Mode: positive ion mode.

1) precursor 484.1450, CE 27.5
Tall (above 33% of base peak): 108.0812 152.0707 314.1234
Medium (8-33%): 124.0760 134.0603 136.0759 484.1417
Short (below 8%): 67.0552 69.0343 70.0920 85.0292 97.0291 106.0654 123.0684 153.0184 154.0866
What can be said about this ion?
Composition C21H26NO12+; not identified further. (p = 1.00).
Peak assignments: 484.1417 C21H26NO12+ precursor; 314.1234 C14H20NO7+; 152.0707 C8H10NO2+; 136.0759 C8H10NO+; 134.0603 C8H8NO+; 124.0760 C7H10NO+; 108.0812 C7H10N+; 69.0343 C4H5O+

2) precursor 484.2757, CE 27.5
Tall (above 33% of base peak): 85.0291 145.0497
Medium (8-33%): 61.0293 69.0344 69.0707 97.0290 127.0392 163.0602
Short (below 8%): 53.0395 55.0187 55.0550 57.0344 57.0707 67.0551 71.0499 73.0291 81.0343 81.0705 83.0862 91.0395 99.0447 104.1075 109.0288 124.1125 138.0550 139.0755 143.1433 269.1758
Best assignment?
Ion C21H42NO11+, likely [M+NH4]+ of C21H38O11; structure open. (p = 0.99).
Peak assignments: 163.0602 C6H11O5+; 145.0497 C6H9O4+; 127.0392 C6H7O3+; 109.0288 C6H5O2+; 97.0290 C5H5O2+; 85.0291 C4H5O2+; 83.0862 C6H11+; 81.0343 C5H5O+; 71.0499 C4H7O+; 69.0707 C5H9+; 69.0344 C4H5O+; 61.0293 C2H5O2+; 57.0344 C3H5O+

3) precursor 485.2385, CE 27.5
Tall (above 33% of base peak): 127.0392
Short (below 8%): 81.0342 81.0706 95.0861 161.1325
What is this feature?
Composition C24H37O10+; not identified further. (p = 0.91).
Peak assignments: 127.0392 C6H7O3+

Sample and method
Species named by the depositors: Punica granatum
MS platform: Q Exactive
Project: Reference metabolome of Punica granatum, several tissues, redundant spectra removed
